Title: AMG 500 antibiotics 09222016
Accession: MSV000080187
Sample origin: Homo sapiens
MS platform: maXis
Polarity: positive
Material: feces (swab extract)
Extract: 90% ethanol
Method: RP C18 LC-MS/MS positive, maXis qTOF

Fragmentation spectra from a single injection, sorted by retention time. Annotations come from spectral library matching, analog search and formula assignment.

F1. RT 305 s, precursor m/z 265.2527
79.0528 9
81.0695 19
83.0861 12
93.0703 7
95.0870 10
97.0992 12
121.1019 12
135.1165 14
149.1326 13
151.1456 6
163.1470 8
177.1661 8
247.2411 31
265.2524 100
Composition C18H33O+; not identified further. (p = 1.00).
Annotated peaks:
  265.2524 = precursor
  247.2411 = C18H31+ (H2O lost)
  163.1470 = C12H19+ (C6H14O lost)
  149.1326 = C11H17+ (C7H16O lost)
  135.1165 = C10H15+ (C8H18O lost)
  121.1019 = C9H13+ (C9H20O lost)
  93.0703 = C7H9+ (C11H24O lost)
  83.0861 = C6H11+ (C12H22O lost)
  81.0695 = C6H9+ (C12H24O lost)

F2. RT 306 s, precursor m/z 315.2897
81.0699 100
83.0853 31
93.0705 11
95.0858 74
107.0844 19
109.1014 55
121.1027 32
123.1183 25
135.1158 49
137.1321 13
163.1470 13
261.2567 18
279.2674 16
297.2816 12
Ion C19H39O3+, likely [M+H]+ of C19H38O3; structure open. (p = 0.92).
Annotated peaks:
  279.2674 = C19H35O+ (2 H2O lost)
  261.2567 = C19H33+ (3 H2O lost)
  163.1470 = C12H19+ (C7H20O3 lost)
  137.1321 = C10H17+ (C9H22O3 lost)
  135.1158 = C10H15+ (C9H24O3 lost)
  109.1014 = C8H13+
  107.0844 = C8H11+
  95.0858 = C7H11+
  93.0705 = C7H9+
  83.0853 = C6H11+
  81.0699 = C6H9+

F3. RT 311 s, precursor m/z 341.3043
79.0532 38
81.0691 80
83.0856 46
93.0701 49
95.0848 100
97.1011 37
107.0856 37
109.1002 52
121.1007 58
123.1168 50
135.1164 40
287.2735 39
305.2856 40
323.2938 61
Ion C21H41O3+, likely [M+H]+ of C21H40O3; structure open. (p = 0.97).
Annotated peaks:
  323.2938 = C21H39O2+ (H2O lost)
  305.2856 = C21H37O+ (2 H2O lost)
  287.2735 = C21H35+ (3 H2O lost)
  135.1164 = C10H15+
  123.1168 = C9H15+
  121.1007 = C9H13+
  109.1002 = C8H13+
  107.0856 = C8H11+
  97.1011 = C7H13+
  95.0848 = C7H11+
  93.0701 = C7H9+
  83.0856 = C6H11+
  81.0691 = C6H9+
  79.0532 = C6H7+
Possible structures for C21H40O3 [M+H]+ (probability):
  henicosa-12,15-diene-1,2,4-triol, CCCCCC=CCC=CCCCCCCCC(O)CC(O)CO 0.27
  henicosa-12,15-diene-1,2,3-triol, CCCCCC=CCC=CCCCCCCCCC(O)C(O)CO 0.05
  something else 0.68

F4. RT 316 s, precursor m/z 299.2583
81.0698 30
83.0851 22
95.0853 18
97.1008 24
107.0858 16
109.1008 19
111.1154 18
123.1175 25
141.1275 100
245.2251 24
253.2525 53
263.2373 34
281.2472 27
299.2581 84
Composition C18H35O3+; not identified further. Likely class: Fatty Acyls. (p = 1.00).
Annotated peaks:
  299.2581 = precursor
  281.2472 = C18H33O2+ (H2O lost)
  263.2373 = C18H31O+ (2 H2O lost)
  253.2525 = C17H33O+ (CH2O2 lost)
  245.2251 = C18H29+ (3 H2O lost)
  141.1275 = C9H17O+ (C9H18O2 lost)
  123.1175 = C9H15+ (C9H20O3 lost)
  109.1008 = C8H13+ (C10H22O3 lost)
  107.0858 = C8H11+ (C10H24O3 lost)
  97.1008 = C7H13+
  95.0853 = C7H11+
  83.0851 = C6H11+
  81.0698 = C6H9+

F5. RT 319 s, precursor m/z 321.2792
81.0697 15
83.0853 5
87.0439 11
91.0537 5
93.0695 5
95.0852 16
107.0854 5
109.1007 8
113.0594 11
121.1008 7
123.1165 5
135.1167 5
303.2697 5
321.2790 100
Composition C21H37O2+; not identified further. (p = 1.00).
Annotated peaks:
  321.2790 = precursor
  303.2697 = C21H35O+ (H2O lost)
  135.1167 = C10H15+ (C11H22O2 lost)
  123.1165 = C9H15+ (C12H22O2 lost)
  121.1008 = C9H13+
  113.0594 = C6H9O2+
  109.1007 = C8H13+
  107.0854 = C8H11+
  95.0852 = C7H11+
  93.0695 = C7H9+
  91.0537 = C7H7+
  87.0439 = C4H7O2+
  83.0853 = C6H11+
  81.0697 = C6H9+

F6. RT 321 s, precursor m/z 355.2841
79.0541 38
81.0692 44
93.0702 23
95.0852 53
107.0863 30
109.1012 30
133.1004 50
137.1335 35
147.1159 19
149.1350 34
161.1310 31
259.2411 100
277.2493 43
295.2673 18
Composition C21H39O4+; not identified further. (p = 1.00).
Annotated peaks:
  259.2411 = C19H31+ (C2H8O4 lost)
  147.1159 = C11H15+
  133.1004 = C10H13+
  109.1012 = C8H13+
  107.0863 = C8H11+
  95.0852 = C7H11+
  93.0702 = C7H9+
  81.0692 = C6H9+
  79.0541 = C6H7+

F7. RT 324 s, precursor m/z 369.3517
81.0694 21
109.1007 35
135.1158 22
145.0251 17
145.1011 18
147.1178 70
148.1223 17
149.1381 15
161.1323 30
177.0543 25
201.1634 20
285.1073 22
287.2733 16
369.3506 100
Composition C27H45+; not identified further. Likely class: Steroids and steroid derivatives. (p = 0.97).
Annotated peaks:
  369.3506 = precursor
  287.2733 = C21H35+ (C6H10 lost)
  201.1634 = C15H21+ (C12H24 lost)
  161.1323 = C12H17+
  147.1178 = C11H15+
  145.1011 = C11H13+
  135.1158 = C10H15+
  109.1007 = C8H13+
  81.0694 = C6H9+

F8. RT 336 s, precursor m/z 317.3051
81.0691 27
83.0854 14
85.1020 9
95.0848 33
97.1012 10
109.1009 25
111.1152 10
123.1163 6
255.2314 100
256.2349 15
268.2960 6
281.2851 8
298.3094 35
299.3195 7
Ion C19H41O3+, likely [M+H]+ of C19H40O3; structure open. (p = 0.92).
Annotated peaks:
  281.2851 = C19H37O+ (2 H2O lost)
  255.2314 = C16H31O2+ (C3H10O lost)
  123.1163 = C9H15+ (C10H26O3 lost)
  109.1009 = C8H13+
  97.1012 = C7H13+
  95.0848 = C7H11+
  85.1020 = C6H13+
  83.0854 = C6H11+
  81.0691 = C6H9+

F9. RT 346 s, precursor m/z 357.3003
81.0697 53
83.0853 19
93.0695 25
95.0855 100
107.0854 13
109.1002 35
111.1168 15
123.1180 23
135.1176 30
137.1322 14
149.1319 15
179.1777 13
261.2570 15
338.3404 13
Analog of Avocadene 2-acetate (C=CCCCCCCCCCCCC(O)CC(CO)OC(C)=O); mass difference +28.0313, +C2H4. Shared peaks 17, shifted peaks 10. Formula C21H40O4, [M+H]+. The link is tentative.
Annotated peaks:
  261.2570 = C19H33+ (C2H8O4 lost)
  149.1319 = C11H17+
  137.1322 = C10H17+
  135.1176 = C10H15+
  111.1168 = C8H15+
  109.1002 = C8H13+
  107.0854 = C8H11+
  95.0855 = C7H11+
  93.0695 = C7H9+
  83.0853 = C6H11+
  81.0697 = C6H9+

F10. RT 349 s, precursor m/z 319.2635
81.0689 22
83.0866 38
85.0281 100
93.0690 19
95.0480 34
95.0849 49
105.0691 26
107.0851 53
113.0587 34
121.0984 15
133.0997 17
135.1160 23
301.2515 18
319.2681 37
Composition C21H35O2+; not identified further. (p = 0.99).
Annotated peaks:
  301.2515 = C21H33O+ (H2O lost)
  135.1160 = C10H15+ (C11H20O2 lost)
  113.0587 = C6H9O2+
  107.0851 = C8H11+
  105.0691 = C8H9+
  95.0849 = C7H11+
  93.0690 = C7H9+
  85.0281 = C4H5O2+
  81.0689 = C6H9+
Possible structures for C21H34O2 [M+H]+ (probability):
  1-Hydroxy-2,5,12,15-heneicosatetraen-4-one, CCCCCC=CCC=CCCCCCC=CC(=O)C=CCO 0.21
  dehydroprobetaenone I, CCC(C)C1C(C)=CC2CC(C)CC(C)C2C1(C)C(=O)C=CO 0.08
  henicosa-12,15,18-triene-2,4-dione, CCC=CCC=CCC=CCCCCCCCC(=O)CC(C)=O 0.04
  something else 0.67

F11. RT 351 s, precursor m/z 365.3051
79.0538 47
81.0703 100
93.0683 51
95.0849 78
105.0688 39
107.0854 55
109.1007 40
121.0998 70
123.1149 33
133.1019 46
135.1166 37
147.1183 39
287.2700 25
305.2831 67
Composition C23H41O3+; not identified further. (p = 1.00).
Annotated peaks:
  305.2831 = C21H37O+ (C2H4O2 lost)
  135.1166 = C10H15+
  133.1019 = C10H13+
  109.1007 = C8H13+
  107.0854 = C8H11+
  105.0688 = C8H9+
  95.0849 = C7H11+
  81.0703 = C6H9+
  79.0538 = C6H7+

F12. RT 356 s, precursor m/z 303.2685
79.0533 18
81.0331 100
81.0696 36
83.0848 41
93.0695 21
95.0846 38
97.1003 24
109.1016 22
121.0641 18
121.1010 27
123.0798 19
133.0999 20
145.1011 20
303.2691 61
Composition C21H35O+; not identified further. (p = 1.00).
Annotated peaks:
  303.2691 = precursor
  145.1011 = C11H13+ (C10H22O lost)
  123.0798 = C8H11O+ (C13H24 lost)
  121.1010 = C9H13+ (C12H22O lost)
  121.0641 = C8H9O+ (C13H26 lost)
  109.1016 = C8H13+ (C13H22O lost)
  97.1003 = C7H13+
  95.0846 = C7H11+
  93.0695 = C7H9+
  83.0848 = C6H11+
  81.0696 = C6H9+
  81.0331 = C5H5O+
  79.0533 = C6H7+
Possible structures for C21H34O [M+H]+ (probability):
  2-[(8Z,11Z)-heptadeca-8,11-dienyl]furan, CCCCCC=CCC=CCCCCCCCc1ccco1 0.11
  something else 0.89

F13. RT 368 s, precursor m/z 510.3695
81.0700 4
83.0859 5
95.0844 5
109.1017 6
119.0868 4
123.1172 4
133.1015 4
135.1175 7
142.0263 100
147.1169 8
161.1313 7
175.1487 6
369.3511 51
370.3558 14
[M+H]+ of C29H52NO4P; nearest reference CC(C)CCCC(C)C1CCC2C3CC=C4CC(OP(=O)(O)OCCN)CCC4(C)C3CCC12C, or a close isomer.
Annotated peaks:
  369.3511 = C27H45+ (C2H8NO4P lost)
  175.1487 = C13H19+
  147.1169 = C11H15+
  142.0263 = C2H9NO4P+
  135.1175 = C10H15+
  133.1015 = C10H13+
  123.1172 = C9H15+
  109.1017 = C8H13+
  83.0859 = C6H11+
  81.0700 = C6H9+

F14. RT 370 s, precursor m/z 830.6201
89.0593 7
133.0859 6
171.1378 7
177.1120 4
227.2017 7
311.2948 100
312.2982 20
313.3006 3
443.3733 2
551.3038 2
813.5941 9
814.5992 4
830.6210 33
Ion C42H88NO14+, likely [M+NH4]+ of C42H84O14; structure open. (p = 0.94).
Annotated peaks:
  830.6210 = precursor
  813.5941 = C42H85O14+ (NH3 lost)
  311.2948 = C20H39O2+
  227.2017 = C14H27O2+
  171.1378 = C10H19O2+
  133.0859 = C6H13O3+
  89.0593 = C4H9O2+
Possible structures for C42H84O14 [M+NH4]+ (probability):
  CCCCCCCCCCCCCCCCCC(=O)OCCOCCOCCOCCOCCOCCOCCOCCOCCOCCOCCOCCO 0.49
  CC(CCC(C(=O)OCCOCCOCCOCCOCCOCCOCCOCCOCCOCCOCCOCCO)C(C)CC(C)(C)C)CC(C)(C)C 0.03
  something else 0.48

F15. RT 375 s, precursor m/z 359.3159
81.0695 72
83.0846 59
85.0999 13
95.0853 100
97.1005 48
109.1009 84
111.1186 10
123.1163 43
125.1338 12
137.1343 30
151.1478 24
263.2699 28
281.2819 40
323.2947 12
Ion C21H43O4+, likely [M+H]+ of C21H42O4; structure open. Likely class: Fatty Acyls. (p = 0.99).
Annotated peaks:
  323.2947 = C21H39O2+ (2 H2O lost)
  151.1478 = C11H19+
  123.1163 = C9H15+
  109.1009 = C8H13+
  97.1005 = C7H13+
  95.0853 = C7H11+
  83.0846 = C6H11+
  81.0695 = C6H9+
Possible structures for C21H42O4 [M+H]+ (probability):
  CCCCCCCCCCCCCCCC(O)CC(O)COC(C)=O (in silico) 0.15
  something else 0.85

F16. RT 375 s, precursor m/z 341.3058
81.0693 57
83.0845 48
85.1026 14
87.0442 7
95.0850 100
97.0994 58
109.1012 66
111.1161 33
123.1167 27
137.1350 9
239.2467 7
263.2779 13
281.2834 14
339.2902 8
Composition C21H41O3+; not identified further. (p = 0.99).
Annotated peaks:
  281.2834 = C19H37O+ (C2H4O2 lost)
  123.1167 = C9H15+
  111.1161 = C8H15+
  109.1012 = C8H13+
  95.0850 = C7H11+
  87.0442 = C4H7O2+
  83.0845 = C6H11+
  81.0693 = C6H9+

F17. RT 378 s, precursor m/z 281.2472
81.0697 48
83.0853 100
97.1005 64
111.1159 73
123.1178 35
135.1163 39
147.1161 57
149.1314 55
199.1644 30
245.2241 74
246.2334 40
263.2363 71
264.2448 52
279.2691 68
Composition C18H33O2+; not identified further. (p = 1.00).
Annotated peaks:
  263.2363 = C18H31O+ (H2O lost)
  246.2334 = C18H30+•
  149.1314 = C11H17+ (C7H16O2 lost)
  147.1161 = C11H15+ (C7H18O2 lost)
  135.1163 = C10H15+ (C8H18O2 lost)
  111.1159 = C8H15+ (C10H18O2 lost)
  97.1005 = C7H13+ (C11H20O2 lost)
  83.0853 = C6H11+ (C12H22O2 lost)
  81.0697 = C6H9+

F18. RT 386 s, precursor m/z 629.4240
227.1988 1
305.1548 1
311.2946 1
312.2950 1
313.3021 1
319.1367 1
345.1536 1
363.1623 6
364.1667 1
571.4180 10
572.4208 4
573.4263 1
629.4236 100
Ion C32H62NaO10+, likely [M+Na]+ of C32H62O10; structure open. Likely class: Carboxylic acids and derivatives. (p = 0.95).
Annotated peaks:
  629.4236 = precursor
  363.1623 = C14H28NaO9+
  311.2946 = C20H39O2+
Possible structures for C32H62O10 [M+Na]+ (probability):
  CCCCCCCCCCCCCCCCCC(=O)OCCOCCOCCOCCOCCOCCOCC(=O)O 0.51
  something else 0.49

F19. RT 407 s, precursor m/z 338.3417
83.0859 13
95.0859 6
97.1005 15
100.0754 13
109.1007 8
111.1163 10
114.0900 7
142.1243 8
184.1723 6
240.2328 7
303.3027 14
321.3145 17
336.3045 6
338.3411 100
Ion C22H44NO+, likely [M+H]+ of C22H43NO; structure open. Likely class: Fatty Acyls. (p = 0.96).
Annotated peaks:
  338.3411 = precursor
  321.3145 = C22H41O+ (NH3 lost)
  303.3027 = C22H39+ (H2O + NH3 lost)
  240.2328 = C15H30NO+ (C7H14 lost)
  111.1163 = C8H15+
  109.1007 = C8H13+
  100.0754 = C5H10NO+
  97.1005 = C7H13+
  95.0859 = C7H11+
  83.0859 = C6H11+

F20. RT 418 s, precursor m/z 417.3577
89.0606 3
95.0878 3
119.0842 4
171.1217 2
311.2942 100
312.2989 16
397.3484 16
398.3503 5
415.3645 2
Ion C24H49O5+, likely [M+H]+ of C24H48O5; structure open. (p = 0.97).
Annotated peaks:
  311.2942 = C20H39O2+ (C4H10O3 lost)
Possible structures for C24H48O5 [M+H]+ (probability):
  2-[2-(2-hydroxyethoxy)ethoxy]ethyl octadecanoate, CCCCCCCCCCCCCCCCCC(=O)OCCOCCOCCO 0.49
  2-[2-(2-hydroxyethoxy)ethoxy]ethyl 16-methylheptadecanoate, CC(C)CCCCCCCCCCCCCCC(=O)OCCOCCOCCO 0.20
  something else 0.31

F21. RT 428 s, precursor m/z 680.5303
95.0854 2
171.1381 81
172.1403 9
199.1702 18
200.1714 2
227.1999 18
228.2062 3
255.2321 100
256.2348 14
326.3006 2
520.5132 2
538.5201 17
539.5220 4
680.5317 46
Ion C36H74NO10+, likely [M+NH4]+ of C36H70O10; structure open. (p = 0.97).
Annotated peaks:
  680.5317 = precursor
  538.5201 = C34H68NO3+ (C2H6O7 lost)
  255.2321 = C16H31O2+
  227.1999 = C14H27O2+
  199.1702 = C12H23O2+
  171.1381 = C10H19O2+
Possible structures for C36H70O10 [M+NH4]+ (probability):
  CCCCCCCCCCCCCC(=O)OCCOCCOCCOCCOCCOCCOCCOC(=O)CCCCCCC (in silico) 0.20
  something else 0.80

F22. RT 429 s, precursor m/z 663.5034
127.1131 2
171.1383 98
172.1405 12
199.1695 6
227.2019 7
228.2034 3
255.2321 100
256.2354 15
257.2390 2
Composition C36H71O10+; not identified further. This ion alone may not settle the call. (p = 0.95).
Annotated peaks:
  255.2321 = C16H31O2+
  227.2019 = C14H27O2+
  199.1695 = C12H23O2+
  171.1383 = C10H19O2+

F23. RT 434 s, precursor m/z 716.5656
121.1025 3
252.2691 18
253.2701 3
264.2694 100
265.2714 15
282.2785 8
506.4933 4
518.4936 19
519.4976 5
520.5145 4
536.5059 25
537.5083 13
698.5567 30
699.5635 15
Ion C40H78NO9+, likely [M+H]+ of C40H77NO9; structure open. Likely class: Sphingolipids. (p = 0.99).
Annotated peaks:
  698.5567 = C40H76NO8+ (H2O lost)
  536.5059 = C34H66NO3+ (C6H12O6 lost)
  518.4936 = C34H64NO2+ (C6H14O7 lost)
  282.2785 = C18H36NO+
  264.2694 = C18H34N+
  252.2691 = C17H34N+

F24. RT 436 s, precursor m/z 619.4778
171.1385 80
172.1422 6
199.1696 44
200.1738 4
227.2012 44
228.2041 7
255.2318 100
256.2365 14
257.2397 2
Composition C34H67O9+; not identified further. This ion alone may not settle the call. (p = 0.96).
Annotated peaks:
  255.2318 = C16H31O2+
  227.2012 = C14H27O2+
  199.1696 = C12H23O2+
  171.1385 = C10H19O2+

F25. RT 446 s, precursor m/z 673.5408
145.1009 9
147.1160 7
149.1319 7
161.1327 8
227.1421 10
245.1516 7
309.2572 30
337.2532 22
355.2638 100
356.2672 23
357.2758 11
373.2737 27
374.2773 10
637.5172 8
Ion C42H73O6+, likely [M+H]+ of C42H72O6; structure open. (p = 0.93).
Annotated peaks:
  637.5172 = C42H69O4+ (2 H2O lost)
  373.2737 = C24H37O3+
  355.2638 = C24H35O2+
  337.2532 = C24H33O+
  309.2572 = C23H33+
  227.1421 = C16H19O+
  161.1327 = C12H17+
  149.1319 = C11H17+
  147.1160 = C11H15+
  145.1009 = C11H13+
Possible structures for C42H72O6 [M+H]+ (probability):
  CCCCCCC(O)CCCCCCCCCCC(=O)OC1CCC2(C)C(CCC3C2CC(=O)C2(C)C(C(C)CCC(=O)O)CCC32)C1 (in silico) 0.09
  CCCCCCCCC=CCCCCCCCC(=O)OC1CCC2(C)C(C1)CC(O)C1C2CC(O)C2(C)C(C(C)CCC(=O)O)CCC12 0.07
  something else 0.84

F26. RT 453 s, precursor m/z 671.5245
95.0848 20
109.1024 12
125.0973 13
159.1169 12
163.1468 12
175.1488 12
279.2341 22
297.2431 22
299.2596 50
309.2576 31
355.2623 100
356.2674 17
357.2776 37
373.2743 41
Ion C42H71O6+, likely [M+H]+ of C42H70O6; structure open. (p = 0.91).
Annotated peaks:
  373.2743 = C24H37O3+
  357.2776 = C24H37O2+
  355.2623 = C24H35O2+
  309.2576 = C23H33+
  299.2596 = C18H35O3+
  297.2431 = C18H33O3+
  175.1488 = C13H19+
  159.1169 = C12H15+
  95.0848 = C7H11+

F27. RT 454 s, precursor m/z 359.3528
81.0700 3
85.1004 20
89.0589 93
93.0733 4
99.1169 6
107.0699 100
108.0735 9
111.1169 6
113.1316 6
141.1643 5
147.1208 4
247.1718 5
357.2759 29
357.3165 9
Ion C22H47O3+, likely [M+H]+ of C22H46O3; structure open. (p = 0.95).
Annotated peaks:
  141.1643 = C10H21+
  113.1316 = C8H17+
  111.1169 = C8H15+
  107.0699 = C4H11O3+
  99.1169 = C7H15+
  85.1004 = C6H13+
Possible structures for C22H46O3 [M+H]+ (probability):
  2-(2-octadecoxyethoxy)ethanol, CCCCCCCCCCCCCCCCCCOCCOCCO 0.42
  2-[2-(16-methylheptadecoxy)ethoxy]ethanol, CC(C)CCCCCCCCCCCCCCCOCCOCCO 0.06
  something else 0.52

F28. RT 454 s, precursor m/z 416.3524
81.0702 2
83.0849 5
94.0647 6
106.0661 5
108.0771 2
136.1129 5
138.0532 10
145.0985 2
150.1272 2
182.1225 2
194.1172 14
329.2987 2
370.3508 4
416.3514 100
Composition C27H46NO2+; not identified further. (p = 0.91).
Annotated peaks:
  416.3514 = precursor
  194.1172 = C11H16NO2+
  150.1272 = C10H16N+
  136.1129 = C9H14N+
  106.0661 = C7H8N+
  94.0647 = C6H8N+
  83.0849 = C6H11+
  81.0702 = C6H9+
Possible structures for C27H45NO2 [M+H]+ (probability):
  ethyl 4-(octadec-9-enylamino)benzoate, CCCCCCCCC=CCCCCCCCCNc1ccc(C(=O)OCC)cc1 0.15
  Tomatidine, CC1CCC2(NC1)OC1CC3C4CCC5CC(O)CCC5(C)C4CCC3(C)C1C2C 0.05
  something else 0.80

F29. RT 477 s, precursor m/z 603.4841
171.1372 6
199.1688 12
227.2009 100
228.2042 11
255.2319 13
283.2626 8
Composition C34H67O8+; not identified further. This ion alone may not settle the call. (p = 0.94).
Annotated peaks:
  283.2626 = C18H35O2+
  255.2319 = C16H31O2+
  227.2009 = C14H27O2+
  199.1688 = C12H23O2+
  171.1372 = C10H19O2+

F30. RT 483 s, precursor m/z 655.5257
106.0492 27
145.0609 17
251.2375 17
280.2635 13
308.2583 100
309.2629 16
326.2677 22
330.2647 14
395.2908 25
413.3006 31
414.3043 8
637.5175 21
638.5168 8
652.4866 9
Ion C37H71N2O7+, likely [M+H]+ of C37H70N2O7; structure open. (p = 1.00).
Annotated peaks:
  637.5175 = C37H69N2O6+ (H2O lost)
  413.3006 = C22H41N2O5+
  395.2908 = C22H39N2O4+
  330.2647 = C18H36NO4+
  326.2677 = C19H36NO3+
  308.2583 = C19H34NO2+
  280.2635 = C18H34NO+
  251.2375 = C17H31O+
  145.0609 = C5H9N2O3+
  106.0492 = C3H8NO3+
Possible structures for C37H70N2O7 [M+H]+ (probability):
  CC(C)CCCCCCCCCCCC(=O)OC(CCCCCCCCCCCC(C)C)CC(=O)NCC(=O)NC(CO)C(=O)O 0.45
  NAGlySer 15:0/17:0, CCCCCCCCCCCCCCC(=O)OC(CCCCCCCC)CCCCCCCC(=O)NCC(=O)NC(CO)C(=O)O 0.07
  something else 0.48
